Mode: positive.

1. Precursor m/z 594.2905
- 86.0962[6] C5H12N+
- 89.0595[4]
- 120.0805[21] C8H10N+
- 130.0648[3]
- 157.0605[6] C6H9N2O3+
- 237.0845[7] C9H14N2NaO4+
- 244.1291[8] C10H18N3O4+
- 270.1242[4] C15H16N3O2+
- 279.1704[8] C15H23N2O3+
- 288.1344[7] C15H18N3O3+
- 298.1184[6] C16H16N3O3+
- 316.1290[4] C16H18N3O4+
- 338.1472[29]
- 366.1424[6]
- 384.1532[28]
- 480.2209[4] C23H31N5NaO5+
- 481.2047[100] C23H30N4NaO6+
- 594.2891[64] C29H41N5NaO7+ (precursor)
Identity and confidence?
C29H41N5NaO7+; most likely C29H41N5O7 as [M+Na]+. No structure assigned. Estimated probability 0.96. tR 5.9 min.

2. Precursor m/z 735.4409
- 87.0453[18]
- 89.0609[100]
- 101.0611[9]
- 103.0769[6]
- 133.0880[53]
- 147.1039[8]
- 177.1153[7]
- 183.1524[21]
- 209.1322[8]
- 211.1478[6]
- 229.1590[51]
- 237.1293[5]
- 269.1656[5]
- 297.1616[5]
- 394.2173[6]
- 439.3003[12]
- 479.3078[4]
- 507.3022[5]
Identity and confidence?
Not annotated. tR 6.0 min.

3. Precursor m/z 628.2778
- 86.0963[15] C5H12N+
- 120.0807[100] C8H10N+
- 130.0652[40] C9H8N+
- 157.1336[18] C8H17N2O+
- 159.0918[34] C10H11N2+
- 166.0864[23] C9H12NO2+
- 170.0602[28] C11H8NO+
- 185.1285[14] C9H17N2O2+
- 216.1023[57] C13H14NO2+
- 225.1026[21] C14H13N2O+
- 229.1550[26] C11H21N2O3+
- 271.1081[12] C15H15N2O3+
- 284.1978[18] C14H26N3O3+
- 285.2009[15]
- 288.1350[27] C15H18N3O3+
- 299.1033[28] C16H15N2O4+
- 313.1552[56] C18H21N2O3+
- 316.1295[69] C16H18N3O4+
Annotation?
C34H38N5O7+; most likely C34H37N5O7 as [M+H]+. No structure assigned. Estimated probability 0.96. tR 6.0 min.

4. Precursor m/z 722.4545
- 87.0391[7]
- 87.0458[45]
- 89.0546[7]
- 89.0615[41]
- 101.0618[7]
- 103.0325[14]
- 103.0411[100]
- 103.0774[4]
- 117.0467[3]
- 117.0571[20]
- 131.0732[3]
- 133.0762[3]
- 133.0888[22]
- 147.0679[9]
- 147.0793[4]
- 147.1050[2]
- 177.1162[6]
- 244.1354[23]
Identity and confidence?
Composition C32H68NO16+; not identified further. Estimated probability 0.96. tR 6.0 min.

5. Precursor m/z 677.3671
- 83.0491[12] C5H7O+
- 86.0963[15] C5H12N+
- 87.0440[11] C4H7O2+
- 89.0596[40]
- 101.0596[11] C5H9O2+
- 120.0807[13] C8H10N+
- 127.0865[37] C6H11N2O+
- 133.0859[24]
- 155.0814[20] C7H11N2O2+
- 183.1491[100] C10H19N2O+
- 211.1441[50] C11H19N2O2+
- 217.1334[10] C13H17N2O+
- 279.1705[10] C15H23N2O3+
- 284.1397[15] C16H18N3O2+
- 302.1503[8] C16H20N3O3+
- 376.2228[84] C20H30N3O4+
- 484.2905[8] C26H38N5O4+
- 512.2845[8]
What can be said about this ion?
C36H49N6O7+; most likely C36H48N6O7 as [M+H]+. No structure assigned. Class: Polypeptides. Estimated probability 0.96. tR 6.0 min.

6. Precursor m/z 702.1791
- 137.0232[28] C7H5O3+
- 150.0548[4]
- 171.0763[5] C7H11N2O3+
- 178.0498[10] C9H8NO3+
- 196.0603[16] C9H10NO4+
- 206.0446[20] C10H8NO4+
- 224.0552[57] C10H10NO5+
- 238.0709[100] C11H12NO5+
- 242.0658[6] C10H12NO6+
- 256.0814[3]
- 307.0926[4] C14H15N2O6+
- 461.1178[6] C21H21N2O10+
What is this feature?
C31H32N3O16+; most likely C31H31N3O16 as [M+H]+. No structure assigned. Estimated probability 0.97. tR 6.0 min.
Possible structures for C31H31N3O16 [M+H]+ (probability): COC(=O)C(COC(=O)C(COC(=O)C(CO)NC(=O)c1cccc(O)c1O)NC(=O)c1cccc(O)c1O)NC(=O)c1cccc(O)c1O (in silico), p=0.22; none of these, p=0.78

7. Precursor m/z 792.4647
- 88.0541[1]
- 183.1486[1]
- 229.1545[3]
- 233.1276[10]
- 235.1046[1]
- 261.1225[3]
- 376.1857[3]
- 382.1740[7]
- 435.2569[4]
- 473.2747[1]
- 495.2562[5]
- 532.3094[38]
- 633.3740[8]
- 679.3785[68] C34H52N6NaO7+
- 792.4619[100] C40H63N7NaO8+ (precursor)
Which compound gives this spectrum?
C40H63N7NaO8+; most likely C40H63N7O8 as [M+Na]+. No structure assigned. Class: Polypeptides. Estimated probability 0.96. tR 6.1 min.

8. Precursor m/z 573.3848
- 73.0288[4]
- 86.0968[3]
- 87.0445[14] C4H7O2+
- 89.0602[100] C4H9O2+
- 101.0603[14] C5H9O2+
- 103.0759[20] C5H11O2+
- 129.0919[2]
- 133.0868[31]
- 147.1026[20] C7H15O3+
- 161.1183[2]
- 177.1139[3]
- 191.1295[5]
- 229.1571[3]
Annotation?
Composition C27H57O12+; not identified further. Class: Organooxygen compounds. Estimated probability 0.95. tR 6.1 min.

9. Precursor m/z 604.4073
- 86.0962[23] C5H12N+
- 87.0438[100] C4H7O2+
- 89.0594[27]
- 101.0594[16] C5H9O2+
- 103.0387[52] C4H7O3+
- 117.0544[14] C5H9O3+
- 120.0806[15] C8H10N+
- 131.0702[5] C6H11O3+
- 133.0858[13]
- 185.1646[6] C10H21N2O+
- 199.1806[29] C11H23N2O+
- 219.1495[11] C13H19N2O+
- 227.1758[25] C12H23N2O2+
- 233.1651[6] C14H21N2O+
- 247.1446[7] C14H19N2O2+
- 279.1715[10] C15H23N2O3+
- 305.1155[6]
- 326.2448[11] C17H32N3O3+
Best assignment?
Composition C32H54N5O6+; not identified further. Estimated probability 0.90. tR 6.3 min.

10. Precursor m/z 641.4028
- 86.0965[82] C5H12N+
- 89.0597[11]
- 98.0601[6] C5H8NO+
- 141.1025[9] C7H13N2O+
- 159.0918[39] C10H11N2+
- 183.1495[100] C10H19N2O+
- 211.1444[79] C11H19N2O2+
- 272.1758[10] C16H22N3O+
- 298.2132[7] C15H28N3O3+
- 300.1708[17] C17H22N3O2+
- 301.1551[54] C17H21N2O3+
- 306.2173[8] C17H28N3O2+
- 318.1815[43] C17H24N3O3+
- 324.2279[36] C17H30N3O3+
- 397.2215[19] C19H31N3O6+•
- 482.3112[14] C27H40N5O3+
- 510.3063[15] C28H40N5O4+
- 528.3158[12]
What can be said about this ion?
C34H53N6O6+; most likely C34H52N6O6 as [M+H]+. No structure assigned. Class: Polypeptides. Estimated probability 0.99. tR 6.3 min.

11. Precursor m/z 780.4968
- 87.0446[66] C4H7O2+
- 89.0603[34] C4H9O2+
- 101.0604[10] C5H9O2+
- 103.0397[100] C4H7O3+
- 103.0761[4]
- 117.0555[26] C5H9O3+
- 131.0713[7] C6H11O3+
- 133.0869[29]
- 147.0664[9]
- 147.1028[4]
- 161.0824[3]
- 169.1353[3]
- 177.1136[8]
- 219.1251[3]
- 229.1571[3]
- 245.1156[3]
- 249.1358[3]
- 780.5009[3] C35H74NO17+ (precursor)
What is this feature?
C35H74NO17+; most likely C35H70O17 as [M+NH4]+. No structure assigned. Estimated probability 0.96. tR 6.5 min.
Possible structures for C35H70O17 [M+NH4]+ (probability): COCCOCCOCCOCCOCCOCCOCCOCCOCCOCCOCCOCCOCCOCCOCC(=O)OC(C)(C)C, p=0.34; CC(C)(C)OC(=O)CCOCCOCCOCCOCCOCCOCCOCCOCCOCCOCCOCCOCCOCCOCCO, p=0.04; none of these, p=0.62

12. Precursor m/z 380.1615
- 70.0651[18] C4H8N+
- 130.0652[16] C9H8N+
- 227.1178[95] C14H15N2O+
- 255.1126[100] C15H15N2O2+
- 283.1079[11] C16H15N2O3+ (loss of C5H7NO)
Which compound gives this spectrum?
Composition C21H22N3O4+; not identified further. Estimated probability 0.97. tR 6.5 min.

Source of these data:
Organism: Escherichia coli
MS platform: Orbitrap ID-X
Extract: XAD resin
Method: Orbitrap ID-X LC-MS/MS
Data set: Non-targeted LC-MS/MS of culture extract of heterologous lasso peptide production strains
